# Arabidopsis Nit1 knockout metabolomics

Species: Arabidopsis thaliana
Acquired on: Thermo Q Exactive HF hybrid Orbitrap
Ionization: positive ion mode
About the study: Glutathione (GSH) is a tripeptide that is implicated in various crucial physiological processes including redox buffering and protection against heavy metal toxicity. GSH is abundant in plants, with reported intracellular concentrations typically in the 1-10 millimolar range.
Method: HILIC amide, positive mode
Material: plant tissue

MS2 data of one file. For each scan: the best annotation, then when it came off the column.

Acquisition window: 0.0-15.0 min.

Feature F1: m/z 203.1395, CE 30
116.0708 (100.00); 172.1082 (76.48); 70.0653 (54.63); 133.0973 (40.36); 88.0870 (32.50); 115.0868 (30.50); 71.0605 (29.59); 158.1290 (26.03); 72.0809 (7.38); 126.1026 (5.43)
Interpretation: C9H19N2O3+; most likely C9H18N2O3 as [M+H]+. No structure assigned. (p = 0.92). RT = 8.80 min.
Fragment ions: 70.0653 = C4H8N+; 71.0605 = C3H7N2+; 72.0809 = C4H10N+; 115.0868 = C5H11N2O+; 116.0708 = C5H10NO2+; 133.0973 = C5H13N2O2+

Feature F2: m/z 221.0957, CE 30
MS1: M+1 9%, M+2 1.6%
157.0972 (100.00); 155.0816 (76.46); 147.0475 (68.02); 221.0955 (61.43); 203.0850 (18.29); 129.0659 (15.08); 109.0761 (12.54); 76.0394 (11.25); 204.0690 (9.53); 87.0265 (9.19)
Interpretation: C8H17N2O3S+; most likely C8H16N2O3S as [M+H]+. No structure assigned. (p = 0.87). RT = 8.15 min.
Fragment ions: 76.0394 = C2H6NO2+; 87.0265 = C4H7S+; 109.0761 = C6H9N2+; 129.0659 = C5H9N2O2+; 147.0475 = C6H11O2S+; 155.0816 = C7H11N2O2+; 157.0972 = C7H13N2O2+; 203.0850 = C8H15N2O2S+; 204.0690 = C8H14NO3S+; 221.0955 = C8H17N2O3S+ (precursor)

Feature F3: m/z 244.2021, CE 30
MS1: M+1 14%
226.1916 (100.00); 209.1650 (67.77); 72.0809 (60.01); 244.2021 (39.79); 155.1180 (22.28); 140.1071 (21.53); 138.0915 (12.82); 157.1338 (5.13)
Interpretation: C12H26N3O2+; most likely C12H25N3O2 as [M+H]+. No structure assigned. (p = 0.79). RT = 8.75 min.
Fragment ions: 72.0809 = C4H10N+; 140.1071 = C8H14NO+; 155.1180 = C8H15N2O+; 157.1338 = C8H17N2O+; 209.1650 = C12H21N2O+; 226.1916 = C12H24N3O+; 244.2021 = C12H26N3O2+ (precursor)

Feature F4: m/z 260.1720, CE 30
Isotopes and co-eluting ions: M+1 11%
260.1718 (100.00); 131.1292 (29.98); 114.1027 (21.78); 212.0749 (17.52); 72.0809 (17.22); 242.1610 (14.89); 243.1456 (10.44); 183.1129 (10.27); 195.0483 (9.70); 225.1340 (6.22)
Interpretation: C10H22N5O3+; most likely C10H21N5O3 as [M+H]+. No structure assigned. (p = 1.00). RT = 9.24 min.
Fragment ions: 72.0809 = C4H10N+; 114.1027 = C5H12N3+; 131.1292 = C5H15N4+; 183.1129 = C9H15N2O2+; 225.1340 = C10H17N4O2+; 242.1610 = C10H20N5O2+; 243.1456 = C10H19N4O3+; 260.1718 = C10H22N5O3+ (precursor)
Ranked candidates for C10H21N5O3 [M+H]+: N=C(N)NCCCCNC(=O)CCC(N)C(=O)O (in silico) (0.22); not listed (0.78)

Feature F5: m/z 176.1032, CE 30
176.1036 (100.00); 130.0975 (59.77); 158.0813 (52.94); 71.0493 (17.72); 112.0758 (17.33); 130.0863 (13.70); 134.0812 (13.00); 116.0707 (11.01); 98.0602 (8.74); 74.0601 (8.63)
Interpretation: C6H14N3O3+; most likely C6H13N3O3 as [M+H]+. No structure assigned. (p = 0.98). RT = 8.06 min.
Fragment ions: 71.0493 = C4H7O+; 74.0601 = C3H8NO+; 98.0602 = C5H8NO+; 116.0707 = C5H10NO2+; 130.0975 = C5H12N3O+; 134.0812 = C5H12NO3+; 176.1036 = C6H14N3O3+ (precursor)
Ranked candidates for C6H13N3O3 [M+H]+: 5-Guanidino-2-hydroxypentanoic acid, N=C(N)NCCCC(O)C(=O)O (0.20); not listed (0.80)

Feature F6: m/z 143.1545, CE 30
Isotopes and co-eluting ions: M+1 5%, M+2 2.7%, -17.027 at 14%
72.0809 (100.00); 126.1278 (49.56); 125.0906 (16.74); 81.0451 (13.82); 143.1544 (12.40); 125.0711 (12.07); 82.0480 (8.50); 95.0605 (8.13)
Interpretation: The ion is C8H19N2+. (p = 1.00). RT = 8.35 min.
Fragment ions: 72.0809 = C4H10N+; 126.1278 = C8H16N+; 143.1544 = C8H19N2+ (precursor)

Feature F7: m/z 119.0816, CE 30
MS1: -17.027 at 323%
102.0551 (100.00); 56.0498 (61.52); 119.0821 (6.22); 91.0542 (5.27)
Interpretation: The ion is C4H11N2O2+. (p = 1.00). RT = 9.64 min.
Fragment ions: 56.0498 = C3H6N+; 102.0551 = C4H8NO2+; 119.0821 = C4H11N2O2+ (precursor)
Ranked candidates for C4H10N2O2 [M+H]+: N-(2-Aminoethyl)glycine, NCCNCC(=O)O (0.18); 2,4-Diaminobutyric acid, NCCC(N)C(=O)O (0.13); not listed (0.69)

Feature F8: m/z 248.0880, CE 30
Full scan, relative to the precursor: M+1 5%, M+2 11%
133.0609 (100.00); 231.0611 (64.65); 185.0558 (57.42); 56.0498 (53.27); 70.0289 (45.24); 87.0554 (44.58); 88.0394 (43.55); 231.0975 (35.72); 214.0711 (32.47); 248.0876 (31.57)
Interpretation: The ion is C8H14N3O6+. (p = 1.00). RT = 9.71 min.
Fragment ions: 56.0498 = C3H6N+; 70.0289 = C3H4NO+; 87.0554 = C3H7N2O+; 88.0394 = C3H6NO2+; 133.0609 = C4H9N2O3+; 185.0558 = C7H9N2O4+; 231.0611 = C8H11N2O6+; 248.0876 = C8H14N3O6+ (precursor)

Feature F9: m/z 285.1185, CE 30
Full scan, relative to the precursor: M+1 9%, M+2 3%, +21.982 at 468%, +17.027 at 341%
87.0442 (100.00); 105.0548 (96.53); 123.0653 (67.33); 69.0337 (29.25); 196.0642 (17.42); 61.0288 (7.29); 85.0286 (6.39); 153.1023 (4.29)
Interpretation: C10H21O9+; most likely C10H20O9 as [M+H]+. No structure assigned. (p = 0.98). RT = 8.08 min.
Fragment ions: 61.0288 = C2H5O2+; 69.0337 = C4H5O+; 85.0286 = C4H5O2+; 87.0442 = C4H7O2+; 105.0548 = C4H9O3+; 123.0653 = C4H11O4+
Ranked candidates for C10H20O9 [M+H]+: 1-o-beta-d-mannopyranosyl-d-erythritol, OCC(O)C(O)COC1OC(CO)C(O)C(O)C1O (0.18); OCC(O)C(CO)OC1OC(CO)C(O)C(O)C1O (0.07); OCC1OC(OCC(O)(CO)CO)C(O)C(O)C1O (0.05); not listed (0.70)

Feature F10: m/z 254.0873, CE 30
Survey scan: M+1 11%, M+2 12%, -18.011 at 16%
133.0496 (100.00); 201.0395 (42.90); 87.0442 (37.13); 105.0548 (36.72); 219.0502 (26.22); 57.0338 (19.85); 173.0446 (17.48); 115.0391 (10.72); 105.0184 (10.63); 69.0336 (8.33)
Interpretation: C8H16NO8+; most likely C8H12O8 as [M+NH4]+. No structure assigned. Likely class: Carboxylic acids and derivatives. (p = 1.00). RT = 8.10 min.
Fragment ions: 57.0338 = C3H5O+; 69.0336 = C4H5O+; 87.0442 = C4H7O2+; 105.0184 = C3H5O4+; 105.0548 = C4H9O3+; 115.0391 = C5H7O3+; 133.0496 = C5H9O4+; 173.0446 = C7H9O5+; 201.0395 = C8H9O6+; 219.0502 = C8H11O7+

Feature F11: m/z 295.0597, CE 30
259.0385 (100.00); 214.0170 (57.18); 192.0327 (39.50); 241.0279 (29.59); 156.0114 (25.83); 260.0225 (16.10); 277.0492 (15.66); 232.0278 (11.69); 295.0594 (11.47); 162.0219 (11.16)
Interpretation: C9H15N2O7S+; most likely C9H14N2O7S as [M+H]+. No structure assigned. (p = 0.96). RT = 9.32 min.
Fragment ions: 156.0114 = C6H6NO2S+; 162.0219 = C5H8NO3S+; 192.0327 = C6H10NO4S+; 214.0170 = C8H8NO4S+; 232.0278 = C8H10NO5S+; 241.0279 = C9H9N2O4S+; 259.0385 = C9H11N2O5S+; 260.0225 = C9H10NO6S+; 277.0492 = C9H13N2O6S+; 295.0594 = C9H15N2O7S+ (precursor)

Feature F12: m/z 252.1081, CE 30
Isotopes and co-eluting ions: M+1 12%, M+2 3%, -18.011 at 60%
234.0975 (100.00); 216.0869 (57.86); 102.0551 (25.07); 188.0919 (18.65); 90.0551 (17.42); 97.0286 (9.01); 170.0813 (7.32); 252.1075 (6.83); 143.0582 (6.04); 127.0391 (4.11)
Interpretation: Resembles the [M+H]+ spectrum of a known compound (CC(C)CC(NC(C=O)C(O)C(O)C(O)CO)C(=O)O, m/z 294.1547); the precursor differs by -C3H6. 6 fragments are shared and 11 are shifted. Formula C9H17NO7, [M+H]+. Treat the relationship as a lead only. RT = 8.78 min.
Fragment ions: 90.0551 = C3H8NO2+; 97.0286 = C5H5O2+; 127.0391 = C6H7O3+; 170.0813 = C8H12NO3+; 188.0919 = C8H14NO4+; 216.0869 = C9H14NO5+; 234.0975 = C9H16NO6+; 252.1075 = C9H18NO7+ (precursor)

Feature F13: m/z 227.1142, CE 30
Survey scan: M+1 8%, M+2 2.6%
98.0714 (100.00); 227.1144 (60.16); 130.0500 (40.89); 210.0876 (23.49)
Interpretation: C9H15N4O3+; most likely C9H14N4O3 as [M+H]+. No structure assigned. (p = 0.93). RT = 7.94 min.
Fragment ions: 98.0714 = C4H8N3+; 130.0500 = C5H8NO3+; 210.0876 = C9H12N3O3+; 227.1144 = C9H15N4O3+ (precursor)
Ranked candidates for C9H14N4O3 [M+H]+: Cn1nccc1NC(=O)CCC(N)C(=O)O (in silico) (0.17); not listed (0.83)

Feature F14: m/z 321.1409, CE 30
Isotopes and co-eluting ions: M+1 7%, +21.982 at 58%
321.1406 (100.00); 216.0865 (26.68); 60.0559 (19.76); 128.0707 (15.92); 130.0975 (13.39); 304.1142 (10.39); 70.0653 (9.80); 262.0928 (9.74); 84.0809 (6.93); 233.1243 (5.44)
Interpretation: C11H21N4O7+; most likely C11H20N4O7 as [M+H]+. No structure assigned. (p = 0.98). RT = 9.65 min.
Fragment ions: 70.0653 = C4H8N+; 84.0809 = C5H10N+; 128.0707 = C6H10NO2+; 130.0975 = C5H12N3O+; 216.0865 = C9H14NO5+; 233.1243 = C8H17N4O4+; 262.0928 = C10H16NO7+; 304.1142 = C11H18N3O7+; 321.1406 = C11H21N4O7+ (precursor)

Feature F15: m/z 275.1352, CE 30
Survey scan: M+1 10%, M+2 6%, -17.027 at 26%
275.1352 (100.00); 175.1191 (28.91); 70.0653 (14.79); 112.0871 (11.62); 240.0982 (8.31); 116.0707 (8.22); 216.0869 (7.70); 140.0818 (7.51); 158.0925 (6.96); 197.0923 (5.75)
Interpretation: Level 3: C10H18N4O5 | [M+H]+ | 5-carbamimidamido-2-(3-carboxypropanoylamino)pentanoic acid or isomer | C(=O)(O)C(CCCNC(=N)N)NC(=O)CCC(=O)O. RT = 8.37 min.
Fragment ions: 70.0653 = C4H8N+; 112.0871 = C5H10N3+; 116.0707 = C5H10NO2+; 140.0818 = C6H10N3O+; 158.0925 = C6H12N3O2+; 175.1191 = C6H15N4O2+; 197.0923 = C9H13N2O3+; 216.0869 = C9H14NO5+; 240.0982 = C10H14N3O4+; 275.1352 = C10H19N4O5+ (precursor)

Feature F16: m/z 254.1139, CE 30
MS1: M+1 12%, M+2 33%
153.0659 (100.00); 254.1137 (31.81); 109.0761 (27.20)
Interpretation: C11H16N3O4+; most likely C11H15N3O4 as [M+H]+. No structure assigned. (p = 0.81). RT = 8.30 min.
Fragment ions: 109.0761 = C6H9N2+; 153.0659 = C7H9N2O2+; 254.1137 = C11H16N3O4+ (precursor)

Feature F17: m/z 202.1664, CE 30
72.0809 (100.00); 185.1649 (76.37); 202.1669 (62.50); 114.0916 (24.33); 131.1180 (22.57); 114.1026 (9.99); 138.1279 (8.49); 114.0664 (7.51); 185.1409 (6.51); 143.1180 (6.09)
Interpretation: C8H20N5O+; most likely C8H19N5O as [M+H]+. No structure assigned. (p = 0.94). RT = 8.76 min.
Fragment ions: 72.0809 = C4H10N+; 114.0664 = C4H8N3O+; 114.0916 = C6H12NO+; 114.1026 = C5H12N3+; 131.1180 = C6H15N2O+; 143.1180 = C7H15N2O+; 202.1669 = C8H20N5O+ (precursor)
Ranked candidates for C8H19N5O [M+H]+: N=C(N)NCCCCNC(=O)CCN (in silico) (0.10); N=C(N)NCCC(=O)NCCCCN (in silico) (0.06); not listed (0.84)

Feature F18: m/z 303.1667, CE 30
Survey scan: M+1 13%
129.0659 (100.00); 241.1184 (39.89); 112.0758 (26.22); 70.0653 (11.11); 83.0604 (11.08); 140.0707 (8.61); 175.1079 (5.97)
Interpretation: The ion is C12H23N4O5+. Likely class: Carboxylic acids and derivatives. (p = 0.96). RT = 8.12 min.
Fragment ions: 70.0653 = C4H8N+; 83.0604 = C4H7N2+; 112.0758 = C6H10NO+; 129.0659 = C5H9N2O2+; 140.0707 = C7H10NO2+; 175.1079 = C7H15N2O3+; 241.1184 = C11H17N2O4+

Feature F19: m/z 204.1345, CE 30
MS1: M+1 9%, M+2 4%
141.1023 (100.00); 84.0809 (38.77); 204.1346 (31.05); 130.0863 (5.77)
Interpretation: The ion is C8H18N3O3+. (p = 1.00). RT = 9.59 min.
Fragment ions: 84.0809 = C5H10N+; 130.0863 = C6H12NO2+; 141.1023 = C7H13N2O+; 204.1346 = C8H18N3O3+ (precursor)

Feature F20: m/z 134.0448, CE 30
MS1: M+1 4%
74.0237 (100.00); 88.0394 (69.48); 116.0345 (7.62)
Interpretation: The ion is C4H8NO4+. Likely class: Carboxylic acids and derivatives. May be an in-source fragment. (p = 1.00). RT = 9.16 min.
Fragment ions: 74.0237 = C2H4NO2+; 88.0394 = C3H6NO2+; 116.0345 = C4H6NO3+

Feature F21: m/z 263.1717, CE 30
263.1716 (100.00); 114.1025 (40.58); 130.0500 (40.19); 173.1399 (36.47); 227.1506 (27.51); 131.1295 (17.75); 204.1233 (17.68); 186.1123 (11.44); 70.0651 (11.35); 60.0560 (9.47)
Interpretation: C10H23N4O4+; most likely C10H22N4O4 as [M+H]+. No structure assigned. (p = 0.93). RT = 9.33 min.
Fragment ions: 70.0651 = C4H8N+; 114.1025 = C5H12N3+; 130.0500 = C5H8NO3+; 131.1295 = C5H15N4+; 173.1399 = C7H17N4O+; 186.1123 = C9H16NO3+; 204.1233 = C9H18NO4+; 227.1506 = C10H19N4O2+; 263.1716 = C10H23N4O4+ (precursor)

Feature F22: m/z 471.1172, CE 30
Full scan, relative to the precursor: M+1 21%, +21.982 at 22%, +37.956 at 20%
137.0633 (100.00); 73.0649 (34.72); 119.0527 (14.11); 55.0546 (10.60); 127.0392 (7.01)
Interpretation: Formula C17H26O13S ([M+H]+), rings plus double bonds: 5. No structure assigned. RT = 7.97 min.
Fragment ions: 55.0546 = C4H7+; 73.0649 = C4H9O+; 119.0527 = C5H11OS+; 127.0392 = C6H7O3+; 137.0633 = C5H13O2S+

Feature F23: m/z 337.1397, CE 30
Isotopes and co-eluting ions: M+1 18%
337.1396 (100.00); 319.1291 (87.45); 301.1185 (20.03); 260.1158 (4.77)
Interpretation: C16H21N2O6+; most likely C16H20N2O6 as [M+H]+. No structure assigned. (p = 0.90). RT = 7.99 min.
Fragment ions: 301.1185 = C16H17N2O4+; 319.1291 = C16H19N2O5+; 337.1396 = C16H21N2O6+ (precursor)

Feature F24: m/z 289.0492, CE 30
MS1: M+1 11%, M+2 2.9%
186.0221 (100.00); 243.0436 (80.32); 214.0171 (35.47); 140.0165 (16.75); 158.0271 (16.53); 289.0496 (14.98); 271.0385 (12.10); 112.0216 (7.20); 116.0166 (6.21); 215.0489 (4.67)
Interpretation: C10H13N2O6S+; most likely C10H12N2O6S as [M+H]+. No structure assigned. (p = 0.91). RT = 7.91 min.
Fragment ions: 112.0216 = C5H6NS+; 116.0166 = C4H6NOS+; 140.0165 = C6H6NOS+; 158.0271 = C6H8NO2S+; 186.0221 = C7H8NO3S+; 214.0171 = C8H8NO4S+; 215.0489 = C8H11N2O3S+; 243.0436 = C9H11N2O4S+; 271.0385 = C10H11N2O5S+; 289.0496 = C10H13N2O6S+ (precursor)

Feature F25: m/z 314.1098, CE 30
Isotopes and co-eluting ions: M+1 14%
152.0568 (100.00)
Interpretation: The ion is C11H16N5O6+. (p = 0.94). RT = 8.24 min.
Fragment ions: 152.0568 = C5H6N5O+

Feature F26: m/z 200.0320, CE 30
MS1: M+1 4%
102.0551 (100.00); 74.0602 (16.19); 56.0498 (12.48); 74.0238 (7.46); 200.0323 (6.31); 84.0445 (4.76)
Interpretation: The ion is C4H11NO6P+. (p = 0.99). RT = 9.74 min.
Fragment ions: 56.0498 = C3H6N+; 74.0238 = C2H4NO2+; 74.0602 = C3H8NO+; 84.0445 = C4H6NO+; 102.0551 = C4H8NO2+; 200.0323 = C4H11NO6P+ (precursor)

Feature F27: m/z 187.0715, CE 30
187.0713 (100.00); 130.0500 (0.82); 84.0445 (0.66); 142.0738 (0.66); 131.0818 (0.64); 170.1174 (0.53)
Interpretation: The ion is C7H11N2O4+. (p = 0.97). RT = 9.02 min.
Fragment ions: 84.0445 = C4H6NO+; 130.0500 = C5H8NO3+; 131.0818 = C5H11N2O2+; 187.0713 = C7H11N2O4+ (precursor)

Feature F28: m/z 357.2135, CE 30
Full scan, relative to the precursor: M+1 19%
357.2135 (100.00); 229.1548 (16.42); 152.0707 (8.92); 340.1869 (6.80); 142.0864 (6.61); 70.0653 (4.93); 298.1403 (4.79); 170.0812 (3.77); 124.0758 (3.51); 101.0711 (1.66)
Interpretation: Ion formula probably C16H29N4O5+. (p = 0.87). RT = 8.15 min.
Fragment ions: 70.0653 = C4H8N+; 101.0711 = C4H9N2O+; 124.0758 = C7H10NO+; 142.0864 = C7H12NO2+; 152.0707 = C8H10NO2+; 170.0812 = C8H12NO3+; 229.1548 = C11H21N2O3+; 298.1403 = C13H20N3O5+; 340.1869 = C16H26N3O5+; 357.2135 = C16H29N4O5+ (precursor)

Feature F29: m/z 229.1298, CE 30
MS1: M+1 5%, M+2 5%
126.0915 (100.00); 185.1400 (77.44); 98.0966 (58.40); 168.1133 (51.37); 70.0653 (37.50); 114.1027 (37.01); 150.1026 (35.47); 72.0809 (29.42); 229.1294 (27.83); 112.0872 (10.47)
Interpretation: C9H17N4O3+; most likely C9H16N4O3 as [M+H]+. No structure assigned. (p = 0.97). RT = 8.18 min.
Fragment ions: 70.0653 = C4H8N+; 72.0809 = C4H10N+; 98.0966 = C6H12N+; 112.0872 = C5H10N3+; 114.1027 = C5H12N3+; 126.0915 = C7H12NO+; 150.1026 = C8H12N3+; 168.1133 = C8H14N3O+; 185.1400 = C8H17N4O+; 229.1294 = C9H17N4O3+ (precursor)

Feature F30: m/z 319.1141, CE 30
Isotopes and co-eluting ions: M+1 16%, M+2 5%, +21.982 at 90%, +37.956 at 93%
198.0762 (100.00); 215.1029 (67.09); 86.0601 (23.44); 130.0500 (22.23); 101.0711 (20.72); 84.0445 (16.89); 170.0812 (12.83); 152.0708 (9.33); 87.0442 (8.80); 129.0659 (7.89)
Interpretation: C12H19N2O8+; most likely C12H18N2O8 as [M+H]+. No structure assigned. (p = 0.95). RT = 8.05 min.
Fragment ions: 84.0445 = C4H6NO+; 86.0601 = C4H8NO+; 87.0442 = C4H7O2+; 101.0711 = C4H9N2O+; 129.0659 = C5H9N2O2+; 130.0500 = C5H8NO3+; 152.0708 = C8H10NO2+; 170.0812 = C8H12NO3+; 198.0762 = C9H12NO4+; 215.1029 = C9H15N2O4+
Ranked candidates for C12H18N2O8 [M+H]+: NC(=O)CCC(NC(=O)CCCOC(=O)CC(=O)O)C(=O)O (in silico) (0.11); not listed (0.89)

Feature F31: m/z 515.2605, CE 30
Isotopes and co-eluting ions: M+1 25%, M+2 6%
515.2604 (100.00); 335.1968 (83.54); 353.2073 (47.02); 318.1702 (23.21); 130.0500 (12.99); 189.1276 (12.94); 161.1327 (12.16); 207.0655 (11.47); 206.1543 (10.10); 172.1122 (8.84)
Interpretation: Ion formula probably C24H39N2O10+. (p = 0.59). RT = 7.96 min.
Fragment ions: 130.0500 = C5H8NO3+; 161.1327 = C12H17+; 172.1122 = C12H14N+; 189.1276 = C13H17O+; 206.1543 = C13H20NO+; 207.0655 = C11H11O4+; 318.1702 = C18H24NO4+; 335.1968 = C18H27N2O4+; 353.2073 = C18H29N2O5+; 515.2604 = C24H39N2O10+ (precursor)

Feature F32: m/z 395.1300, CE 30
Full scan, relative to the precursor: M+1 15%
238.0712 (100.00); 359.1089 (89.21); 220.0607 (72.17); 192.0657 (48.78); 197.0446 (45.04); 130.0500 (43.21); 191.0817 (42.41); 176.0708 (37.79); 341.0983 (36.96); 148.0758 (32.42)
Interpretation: C14H23N2O11+; most likely C14H22N2O11 as [M+H]+. No structure assigned. (p = 0.99). RT = 9.22 min.
Fragment ions: 130.0500 = C5H8NO3+; 148.0758 = C9H10NO+; 176.0708 = C10H10NO2+; 191.0817 = C10H11N2O2+; 192.0657 = C10H10NO3+; 197.0446 = C9H9O5+; 220.0607 = C11H10NO4+; 238.0712 = C11H12NO5+; 341.0983 = C14H17N2O8+; 359.1089 = C14H19N2O9+

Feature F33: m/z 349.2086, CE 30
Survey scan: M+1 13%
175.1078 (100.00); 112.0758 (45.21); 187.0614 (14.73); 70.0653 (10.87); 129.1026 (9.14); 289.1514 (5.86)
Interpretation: The ion is C14H29N4O6+. (p = 0.99). RT = 8.13 min.
Fragment ions: 70.0653 = C4H8N+; 112.0758 = C6H10NO+; 129.1026 = C6H13N2O+; 175.1078 = C7H15N2O3+; 187.0614 = C9H7N4O+; 289.1514 = C11H21N4O5+

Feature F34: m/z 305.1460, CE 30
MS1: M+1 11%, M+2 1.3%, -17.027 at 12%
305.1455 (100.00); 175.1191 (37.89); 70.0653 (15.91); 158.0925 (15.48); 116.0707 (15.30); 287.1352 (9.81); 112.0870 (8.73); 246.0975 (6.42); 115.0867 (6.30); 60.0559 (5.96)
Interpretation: C11H21N4O6+; most likely C11H20N4O6 as [M+H]+. No structure assigned. Likely class: Carboxylic acids and derivatives. (p = 1.00). RT = 9.24 min.
Fragment ions: 70.0653 = C4H8N+; 112.0870 = C5H10N3+; 115.0867 = C5H11N2O+; 116.0707 = C5H10NO2+; 158.0925 = C6H12N3O2+; 175.1191 = C6H15N4O2+; 246.0975 = C10H16NO6+; 287.1352 = C11H19N4O5+; 305.1455 = C11H21N4O6+ (precursor)

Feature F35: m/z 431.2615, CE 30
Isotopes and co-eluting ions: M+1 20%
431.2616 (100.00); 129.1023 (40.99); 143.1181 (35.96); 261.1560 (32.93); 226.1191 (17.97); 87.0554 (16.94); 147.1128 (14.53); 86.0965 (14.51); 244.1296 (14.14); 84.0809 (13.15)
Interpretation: C18H35N6O6+; most likely C18H34N6O6 as [M+H]+. No structure assigned. Likely class: Polypeptides. (p = 1.00). RT = 9.29 min.
Fragment ions: 84.0809 = C5H10N+; 86.0965 = C5H12N+; 87.0554 = C3H7N2O+; 129.1023 = C6H13N2O+; 143.1181 = C7H15N2O+; 147.1128 = C6H15N2O2+; 226.1191 = C10H16N3O3+; 244.1296 = C10H18N3O4+; 261.1560 = C10H21N4O4+; 431.2616 = C18H35N6O6+ (precursor)

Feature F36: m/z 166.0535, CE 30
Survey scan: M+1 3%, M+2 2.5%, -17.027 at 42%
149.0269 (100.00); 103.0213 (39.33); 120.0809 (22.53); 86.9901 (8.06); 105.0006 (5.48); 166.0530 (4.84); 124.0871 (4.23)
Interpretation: The ion is C5H12NO3S+. (p = 1.00). RT = 7.93 min.
Fragment ions: 86.9901 = C3H3OS+; 103.0213 = C4H7OS+; 105.0006 = C3H5O2S+; 149.0269 = C5H9O3S+; 166.0530 = C5H12NO3S+ (precursor)
